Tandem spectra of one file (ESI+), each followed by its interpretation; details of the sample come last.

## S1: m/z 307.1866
strong (>30%): 84.0809 [C5H10N+] 126.0916 [C7H12NO+] 223.1443 [C12H19N2O2+ loss of CH8O4]
medium (5-30%): 86.0966 [C5H12N+] 128.1073 [C7H14NO+] 130.0866 [C6H12NO2+] 145.1338 [C7H17N2O+] 164.1072 [C10H14NO+] 176.1074 [C11H14NO+] 224.1479 235.1442 [C13H19N2O2+ loss of H8O4] 253.1549 [C13H21N2O3+ loss of 3 H2O] 271.1653 [C13H23N2O4+ loss of 2 H2O] 289.1759 [C13H25N2O5+ loss of H2O] 307.1866 [precursor]
weak (<5%): 70.0655 81.0337 [C5H5O+] 85.0843 95.0492 96.0445 98.0966 110.0603 111.0442 116.0708 122.0716 127.0950 128.0709 [C6H10NO2+] 157.1337 194.1180 225.1235 237.0871 254.1586 273.1448 288.1437 290.1235 290.1796
Assignment: C13H27N2O6+; most likely C13H26N2O6 as [M+H]+. No structure assigned. Confidence 0.98. RT = 18 s.
Possible structures for C13H26N2O6 [M+H]+ (probability): CC(=O)NCCCCCNCC(=O)C(O)C(O)C(O)CO (in silico) (0.18); CC(=O)NCCCCCNCC1(O)OC(CO)C(O)C1O (in silico) (0.03); none of these (0.79)

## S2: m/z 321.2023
strong (>30%): 84.0809 [C5H10N+] 237.1599 [C13H21N2O2+ loss of CH8O4]
medium (5-30%): 86.0966 [C5H12N+] 132.1022 [C6H14NO2+] 140.1073 [C8H14NO+] 142.1230 [C8H16NO+] 159.1493 [C8H19N2O+] 164.1072 [C10H14NO+] 176.1072 [C11H14NO+] 238.1634 249.1600 [C14H21N2O2+ loss of H8O4] 267.1705 [C14H23N2O3+ loss of 3 H2O] 285.1810 [C14H25N2O4+ loss of 2 H2O] 303.1917 [C14H27N2O5+ loss of H2O] 321.2022 [precursor]
weak (<5%): 70.0655 81.0337 85.0843 86.0602 95.0492 96.0445 98.0966 110.0603 111.0443 125.0237 130.0502 130.0866 141.1106 165.1103 171.1494 181.1338 193.1341 194.1180 268.1740 286.1844 304.1952
Assignment: C14H29N2O6+; most likely C14H28N2O6 as [M+H]+. No structure assigned. Confidence 0.97. RT = 21 s.
Possible structures for C14H28N2O6 [M+H]+ (probability): CCC(=O)NCCCCCNCC(=O)C(O)C(O)C(O)CO (in silico) (0.20); none of these (0.80)

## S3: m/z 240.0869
strong (>30%): 140.0345 [C6H6NO3+]
medium (5-30%): 55.0548 [C4H7+] 101.0598 [C5H9O2+] 141.0378 240.0869 [precursor]
weak (<5%): 59.0496 69.0338 70.0655 83.0493 [C5H7O+] 84.0809 86.0966 96.0445 98.0965 102.0632 110.0602 111.0442 112.0395 122.0238 130.0866 150.0552 169.0862 180.1022 194.0817 200.0772 212.1031 218.0874 222.0762 222.1128 224.0910
Assignment: C11H14NO5+; most likely C11H13NO5 as [M+H]+. No structure assigned. Class: Pyridines and derivatives. Confidence 0.98. RT = 22 s

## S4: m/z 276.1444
strong (>30%): 84.0809 [C5H10N+] 86.0966 [C5H12N+] 132.1022 [C6H14NO2+] 138.0553 [C7H8NO2+] 156.0769 159.1493 223.1443 230.1389 [C11H20NO4+ loss of CH2O2] 258.1338 [C12H20NO5+ loss of H2O] 276.1443 [precursor]
medium (5-30%): 70.0655 [C4H8N+] 81.0337 [C5H5O+] 84.0445 [C4H6NO+] 88.0395 [C3H6NO2+] 97.0285 [C5H5O2+] 98.0966 [C6H12N+] 110.0715 121.0651 [C8H9O+] 126.0553 [C6H8NO2+] 127.0393 [C6H7O3+] 128.1073 [C7H14NO+] 140.1073 [C8H14NO+] 143.0580 144.0658 [C6H10NO3+] 144.1022 [C7H14NO2+] 164.1073 [C10H14NO+] 168.0657 186.0765 [C8H12NO4+ loss of C4H10O2] 210.1129 [C11H16NO3+ loss of CH6O3] 212.1285 [C11H18NO3+ loss of CH2O2 + H2O] 213.1601 216.0975 231.1430 248.1496 [C11H22NO5+ loss of CO] 257.1861 259.1381
Assignment: Ion formula C12H22NO6+; adduct and structure open. Confidence 0.98. RT = 22 s.
Possible structures for C12H23NO7 [M+H-H2O]+ (probability): CC(C)CC(NCC(=O)C(O)C(O)C(O)CO)C(=O)O (0.14); none of these (0.86)

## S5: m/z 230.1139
strong (>30%): 230.1137 [precursor]
medium (5-30%): 69.0339 [C4H5O+] 70.0655 [C4H8N+] 72.0811 [C4H10N+] 81.0337 [C5H5O+] 86.0602 [C4H8NO+] 86.0966 [C5H12N+] 98.0601 [C5H8NO+] 99.0441 [C5H7O2+] 100.0758 [C5H10NO+] 114.0915 [C6H12NO+] 115.0868 [C5H11N2O+] 116.0708 [C5H10NO2+] 140.0709 [C7H10NO2+ loss of C2H6N2O2] 142.0865 [C7H12NO2+ loss of C2H4N2O2] 142.1229 [C8H16NO+ loss of CN2O3] 152.0708 [C8H10NO2+ loss of CH6N2O2] 159.0765 [C6H11N2O3+ loss of C3H5NO] 182.0815 184.1085 [C8H14N3O2+ loss of CH2O2] 194.0816 212.0920
weak (<5%): 84.0809 [C5H10N+] 90.0550 [C3H8NO2+] 96.0444 [C5H6NO+] 114.0552 [C5H8NO2+] 124.0759 [C7H10NO+] 141.0661 [C6H9N2O2+ loss of C3H7NO2] 166.0865 186.0220 186.1129 193.0976 196.0610 211.1079 212.1031 [C9H14N3O3+ loss of H2O] 214.1077
Assignment: C9H16N3O4+; most likely C9H15N3O4 as [M+H]+. No structure assigned. Confidence 0.76. RT = 23 s

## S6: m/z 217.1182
strong (>30%): 70.0655 [C4H8N+] 74.0603 [C3H8NO+] 84.0809 [C5H10N+] 104.1071 [C5H14NO+] 114.0552 [C5H8NO2+] 116.0708 [C5H10NO2+] 130.0866 [C6H12NO2+ loss of C3H5NO2] 159.0653 [C7H11O4+ loss of C2H6N2] 172.0428 200.0922 [C9H14NO4+ loss of NH3] 200.1286
medium (5-30%): 68.0498 [C4H6N+] 72.0811 [C4H10N+] 84.0445 [C4H6NO+] 86.0602 [C4H8NO+] 86.0965 [C5H12N+] 87.0442 [C4H7O2+] 98.0965 [C6H12N+] 112.0759 [C6H10NO+] 113.0599 [C6H9O2+] 128.0709 [C6H10NO2+ loss of C3H7NO2] 128.1072 [C7H14NO+ loss of C2H3NO3] 129.1025 [C6H13N2O+ loss of C3H4O3] 130.0502 [C5H8NO3+ loss of C4H9NO] 152.0709 [C8H10NO2+ loss of CH7NO2] 154.0865 [C8H12NO2+ loss of CH5NO2] 157.0496 [C7H9O4+ loss of C2H8N2] 157.1338 170.0812 [C8H12NO3+ loss of CH5NO] 171.1493 172.0970 [C8H14NO3+ loss of CH3NO] 172.1333 182.0816 [C9H12NO3+ loss of H2O + NH3] 199.1081 [C9H15N2O3+ loss of H2O] 200.0778 217.1182 [precursor]
Assignment: C9H17N2O4+; most likely C9H16N2O4 as [M+H]+. No structure assigned. Confidence 0.92. RT = 24 s.
Possible structures for C9H16N2O4 [M+H]+ (probability): H-thr-pro-oh, CC(O)C(N)C(=O)N1CCCC1C(=O)O (0.44); none of these (0.56)

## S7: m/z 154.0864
strong (>30%): 110.0351 136.0761 [C8H10NO+ loss of H2O] 137.0713 154.0864 [precursor]
medium (5-30%): 95.0492 [C6H7O+ loss of C2H5NO] 95.0605 96.0445 [C5H6NO+ loss of C3H6O] 108.0809 [C7H10N+ loss of CH2O2] 109.0650 [C7H9O+ loss of CH3NO] 110.0602 [C6H8NO+ loss of C2H4O] 110.0715 111.0442 [C6H7O2+ loss of C2H5N] 112.0507 126.0552 [C6H8NO2+ loss of C2H4] 128.0458 137.0791
weak (<5%): 67.0546 81.0337 [C5H5O+ loss of C3H7NO] 81.0700 [C6H9+ loss of C2H3NO2] 82.0653 84.0445 95.0856 97.0286 [C5H5O2+ loss of C3H7N] 98.0601 98.9843 102.0220 108.0446 [C6H6NO+ loss of C2H6O] 109.0763 111.0386 112.0758 113.9639 130.0172 136.0144 137.1076 138.0552
Assignment: Ion formula C8H12NO2+; adduct and structure open. Confidence 0.99. RT = 25 s.
Possible structures for C8H11NO2 [M+H]+ (probability): 4-Deoxypyridoxine, Cc1ncc(CO)c(C)c1O (0.24); none of these (0.76)

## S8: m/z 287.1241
strong (>30%): 140.0710 [C7H10NO2+] 211.1081 [C10H15N2O3+ loss of C2H4O3] 241.1184 [C11H17N2O4+ loss of CH2O2] 269.1134 [C12H17N2O5+ loss of H2O]
medium (5-30%): 56.0500 [C3H6N+] 70.0655 [C4H8N+] 82.0653 [C5H8N+] 84.0809 [C5H10N+] 112.0758 [C6H10NO+] 114.0552 [C5H8NO2+] 116.0708 [C5H10NO2+] 142.0865 [C7H12NO2+] 169.0973 [C8H13N2O2+] 183.1132 [C9H15N2O2+] 185.0924 [C8H13N2O3+] 197.0925 [C9H13N2O3+ loss of C3H6O3] 212.1115 244.0970 270.0764 270.1165 287.1241 [precursor]
weak (<5%): 68.0498 72.0811 81.0337 84.0446 86.0965 100.0758 127.0393 128.0708 [C6H10NO2+] 130.0867 141.0745 196.0954 223.1080 242.1228 269.1483 270.0973
Assignment: C12H19N2O6+; most likely C12H18N2O6 as [M+H]+. No structure assigned. Confidence 0.81. RT = 25 s

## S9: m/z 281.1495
strong (>30%): 84.0809 [C5H10N+] 281.1496 [precursor]
medium (5-30%): 70.0654 [C4H8N+] 96.0444 [C5H6NO+] 130.0866 [C6H12NO2+]
weak (<5%): 57.0340 [C3H5O+] 72.0811 [C4H10N+] 74.0603 [C3H8NO+] 81.0336 [C5H5O+] 83.0493 [C5H7O+] 85.0286 [C4H5O2+] 85.0649 [C5H9O+] 86.0965 [C5H12N+] 87.0442 [C4H7O2+] 101.0598 [C5H9O2+] 102.0915 [C5H12NO+] 103.0391 [C4H7O3+] 111.0442 [C6H7O2+] 116.0707 [C5H10NO2+] 124.1124 [C8H14N+] 131.0899 140.1073 [C8H14NO+] 148.0757 [C9H10NO+] 151.1232 [C9H15N2+] 168.1021 [C9H14NO2+] 186.1127 [C9H16NO3+ loss of C5H5NO] 194.0814 [C10H12NO3+ loss of C4H9NO] 216.1234 [C10H18NO4+ loss of C4H3N] 217.0705 225.1232 [C11H17N2O3+ loss of C3H4O] 235.1446 [C13H19N2O2+ loss of CH2O2] 236.0921 [C12H14NO4+ loss of C2H7N] 262.1292 263.1400 [C14H19N2O3+ loss of H2O] 264.1228 [C14H18NO4+ loss of NH3] 265.1300
Assignment: Tentative composition C14H21N2O4+. Confidence 0.57. RT = 28 s

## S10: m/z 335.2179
strong (>30%): 84.0810 [C5H10N+] 86.0966 [C5H12N+] 220.1195 [C9H18NO5+] 251.1756 [C14H23N2O2+ loss of CH8O4]
medium (5-30%): 70.0654 [C4H8N+] 72.0811 [C4H10N+] 81.0337 [C5H5O+] 110.0603 [C6H8NO+] 111.0442 [C6H7O2+] 116.0709 [C5H10NO2+] 125.0238 [C6H5O3+] 128.0708 [C6H10NO2+] 130.0866 [C6H12NO2+] 154.1228 [C9H16NO+] 156.1383 [C9H18NO+] 164.1071 [C10H14NO+] 166.0536 173.1289 [C8H17N2O2+] 173.1652 [C9H21N2O+] 176.1072 [C11H14NO+] 187.1443 [C9H19N2O2+] 252.1792 263.1753 [C15H23N2O2+ loss of H8O4] 281.1861 [C15H25N2O3+ loss of 3 H2O] 299.1966 [C15H27N2O4+ loss of 2 H2O] 317.2071 [C15H29N2O5+ loss of H2O] 319.1297 335.2178 [precursor]
weak (<5%): 85.0843 98.0965 [C6H12N+] 132.1022 [C6H14NO2+] 159.0769 [C6H11N2O3+] 174.1322 206.0815 282.1897 318.2110
Assignment: C15H31N2O6+; most likely C15H30N2O6 as [M+H]+. No structure assigned. Confidence 0.95. RT = 29 s.
Possible structures for C15H30N2O6 [M+H]+ (probability): CCCC(=O)NCCCCCNCC(=O)C(O)C(O)C(O)CO (in silico) (0.11); none of these (0.89)

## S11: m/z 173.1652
strong (>30%): 86.0965 [C5H12N+ loss of C4H9NO] 156.1384 [C9H18NO+ loss of NH3] 173.1651 [precursor]
medium (5-30%): 71.0494 [C4H7O+] 80.0497 [C5H6N+ loss of C4H15NO] 95.0604 100.0758 [C5H10NO+ loss of C4H11N] 103.1231 [C5H15N2+ loss of C4H6O] 157.1417
weak (<5%): 69.0702 72.0811 81.0449 87.0441 87.0999 88.0757 94.0652 97.0649 107.0605 111.0807 114.0916 115.0755 128.0709 128.1072 139.0757 147.0919 157.0762
Assignment: Ion formula C9H21N2O+; adduct and structure open. Confidence 1.00. RT = 30 s

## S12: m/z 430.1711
strong (>30%): 72.0811 84.0809 116.0710 120.0811 166.0865 [C9H12NO2+] 197.0966 [C14H13O+] 267.1017 [C17H15O3+] 285.1124 [C17H17O4+] 313.1070 [C18H17O5+] 331.1176 [C18H19O6+ loss of CH9NO4] 359.1133 [C19H19O7+ loss of H9NO3] 377.1235 [C19H21O8+ loss of 2 H2O + NH3] 395.1340 [C19H23O9+ loss of H2O + NH3]
medium (5-30%): 70.0654 84.0447 86.0966 97.0286 [C5H5O2+] 129.1029 130.0868 167.0900 179.0859 [C14H11+] 183.1128 199.1128 [C14H15O+] 211.1115 [C15H15O+] 215.1396 217.1552 225.0916 [C15H13O2+] 239.1068 [C16H15O2+] 241.1222 [C16H17O2+] 243.1022 257.1179 [C16H17O3+] 286.1170 295.0971 [C18H15O4+] 303.1232 [C17H19O5+] 360.1155 396.1382
Assignment: Ion formula C19H28NO10+; adduct and structure open. Confidence 1.00. RT = 31 s

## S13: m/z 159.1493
strong (>30%): 86.0966 [C5H12N+ (*CCCCCN)] 142.1230 [C8H16NO+ loss of NH3] 159.1493 [precursor]
medium (5-30%): 60.0813 [C3H10N+ loss of C5H9NO] 70.0655 [C4H8N+ loss of C4H11NO] 86.0602 [C4H8NO+ (*CNC(=O)CC)] 87.0999 101.0599 113.0711 113.9639 114.1280 [C7H16N+ loss of CH3NO] 128.9510 131.9746
weak (<5%): 55.0548 55.9349 57.0340 [C3H5O+] 69.0702 71.0495 [C4H7O+ loss of C4H12N2] 72.9374 83.0493 90.9478 95.0857 97.0649 99.0441 100.0394 100.0758 103.1231 [C5H15N2+ (*NCCCCCN)] 113.0599 114.0552 114.0916 123.0442 135.9458 141.0914 141.9589 142.0865 143.1261
Assignment: Best structure, with high confidence: C3:0 Cadaverine, CCC(=O)NCCCCCN (C8H18N2O, [M+H]+). Confidence 0.90. RT = 32 s.
Possible structures for C8H18N2O [M+H]+ (probability): C3:0 Cadaverine, CCC(=O)NCCCCCN (0.90); none of these (0.10)

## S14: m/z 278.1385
strong (>30%): 278.1388 [precursor]
medium (5-30%): 201.0915 [C13H13O2+ loss of C2H7NO2] 260.1283 [C15H18NO3+ loss of H2O]
weak (<5%): 59.0496 [C3H7O+] 70.0654 [C4H8N+] 72.0447 [C3H6NO+] 80.0496 [C5H6N+] 81.0337 [C5H5O+] 83.0493 [C5H7O+] 84.0809 [C5H10N+] 85.0285 [C4H5O2+] 86.0965 [C5H12N+] 87.0441 [C4H7O2+] 96.0809 [C6H10N+] 97.0286 [C5H5O2+] 101.0599 [C5H9O2+] 111.0442 [C6H7O2+] 113.0599 [C6H9O2+] 114.0550 [C5H8NO2+] 116.0707 [C5H10NO2+] 120.0811 [C8H10N+] 123.0443 [C7H7O2+] 130.0866 [C6H12NO2+] 137.0600 [C8H9O2+] 143.0705 [C7H11O3+] 165.0548 [C9H9O3+] 183.0807 [C13H11O+ loss of C2H9NO3] 214.1439 232.1334 [C14H18NO2+ loss of CH2O2] 233.1650 234.1126 [C13H16NO3+ loss of C2H4O] 242.1389 260.0775 260.1491 261.1331 262.1074 [C14H16NO4+ loss of CH4]
Assignment: Ion formula C15H20NO4+; adduct and structure open. Confidence 0.93. RT = 34 s

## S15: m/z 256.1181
strong (>30%): 256.1182 [precursor]
medium (5-30%): 85.0649 [C5H9O+] 100.0758 [C5H10NO+] 126.0553 [C6H8NO2+] 192.0660 [C10H10NO3+ loss of C2H8O2] 210.1129 [C11H16NO3+ loss of CH2O2] 238.0714 239.1392
weak (<5%): 67.0546 [C5H7+] 70.0654 [C4H8N+] 81.0337 [C5H5O+] 84.0446 [C4H6NO+] 84.0810 [C5H10N+] 89.0598 [C4H9O2+] 95.0492 [C6H7O+] 124.0760 [C7H10NO+] 130.0503 [C5H8NO3+] 136.0762 [C8H10NO+] 140.0710 [C7H10NO2+] 140.1438 [C9H18N+] 141.0664 142.0506 [C6H8NO3+] 152.0708 [C8H10NO2+] 158.0813 [C7H12NO3+ loss of C5H6O2] 164.0709 [C9H10NO2+ loss of C3H8O3] 166.0866 [C9H12NO2+ loss of C3H6O3] 182.0815 [C9H12NO3+ loss of C3H6O2] 192.1024 [C11H14NO2+ loss of CH2O2 + H2O] 194.0813 [C10H12NO3+ loss of C2H6O2] 210.0765 [C10H12NO4+ loss of C2H6O] 211.1074 211.1164 221.1288 237.1238 238.1076 [C12H16NO4+ loss of H2O] 239.1019
Assignment: C12H18NO5+; most likely C12H17NO5 as [M+H]+. No structure assigned. Confidence 0.78. RT = 35 s

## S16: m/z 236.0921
strong (>30%): 236.0921 [precursor]
medium (5-30%): 70.0655 [C4H8N+] 81.0337 [C5H5O+] 86.0603 [C4H8NO+] 86.0966 87.0442 [C4H7O2+] 95.0604 96.0446 [C5H6NO+] 99.0442 [C5H7O2+] 121.0652 [C8H9O+] 138.0529 140.0687 142.1230 155.1071 162.0914 [C10H12NO+ loss of C2H2O3] 172.0969 190.0867 [C11H12NO2+ loss of CH2O2] 190.1233 191.0820 192.0660 [C10H10NO3+ loss of C2H4O] 192.1023 [C11H14NO2+ loss of CO2] 208.0973 [C11H14NO3+ loss of CO] 218.0815 [C12H12NO3+ loss of H2O] 218.1178 219.1132 220.0972
weak (<5%): 84.0809 [C5H10N+] 110.0603 [C6H8NO+] 120.0810 [C8H10N+] 177.0547 [C10H9O3+ loss of C2H5NO] 178.0866 [C10H12NO2+ loss of C2H2O2] 200.0711 [C12H10NO2+ loss of 2 H2O] 217.0972 218.1023 219.0770 220.1076
Assignment: Ion formula C12H14NO4+; adduct and structure open. Confidence 0.94. RT = 37 s

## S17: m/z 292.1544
strong (>30%): 58.0657 [C3H8N+] 292.1543 [precursor]
medium (5-30%): 81.0337 [C5H5O+] 84.0810 [C5H10N+] 123.0443 [C7H7O2+] 150.0916 [C9H12NO+] 274.1438 [C16H20NO3+ loss of H2O]
weak (<5%): 70.0655 [C4H8N+] 83.0493 [C5H7O+] 86.0966 [C5H12N+] 91.0545 [C7H7+] 95.0493 96.0444 99.0441 101.0600 107.0493 111.0442 [C6H7O2+] 125.0235 [C6H5O3+] 127.0394 [C6H7O3+] 130.0866 [C6H12NO2+] 137.0599 [C8H9O2+] 138.0552 [C7H8NO2+] 201.0911 [C13H13O2+ loss of C3H9NO2] 211.0753 [C14H11O2+ loss of C2H11NO2] 229.0855 [C14H13O3+ loss of C2H9NO] 239.0918 246.0987 246.1126 [C14H16NO3+ loss of C2H6O] 246.1487 247.1076 247.1435 274.1075 275.1027 275.1485 276.0865 276.1447
Assignment: Tentative composition C16H22NO4+. Confidence 0.86. RT = 37 s

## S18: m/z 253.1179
strong (>30%): 207.1131 [C11H15N2O2+ loss of CH2O2] 253.1180 [precursor]
medium (5-30%): 87.0441 [C4H7O2+] 96.0444 [C5H6NO+] 137.0462 195.1133 [C10H15N2O2+ loss of C2H2O2] 236.0917 [C12H14NO4+ loss of NH3]
weak (<5%): 55.0547 [C4H7+] 70.0655 [C4H8N+] 76.0395 [C2H6NO2+] 81.0337 [C5H5O+] 84.0809 [C5H10N+] 101.0599 [C5H9O2+] 124.0759 [C7H10NO+] 139.0503 152.0706 [C8H10NO2+] 162.0915 [C10H12NO+ loss of C2H5NO3] 166.0863 [C9H12NO2+ loss of C3H5NO2] 167.1179 [C9H15N2O+ loss of C3H2O3] 180.9898 188.1181 189.1025 [C11H13N2O+ loss of CH2O2 + H2O] 194.1294 208.0964 [C11H14NO3+ loss of CH3NO] 208.1168 208.1331 210.0765 [C10H12NO4+ loss of C2H5N] 212.1392 217.0970 [C12H13N2O2+ loss of 2 H2O] 219.1126 234.1121 235.1075 [C12H15N2O3+ loss of H2O] 235.1443 236.1280 237.1237 237.1595
Assignment: Ion formula C12H17N2O4+; adduct and structure open. Confidence 1.00. RT = 40 s

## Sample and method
Source: Homo sapiens
MS platform: Q Exactive
Study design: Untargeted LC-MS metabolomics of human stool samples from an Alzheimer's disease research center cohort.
Material: stool
Data set: U19 Stanford ADRC Samples
Tags: metabolomics, stool samples
Repository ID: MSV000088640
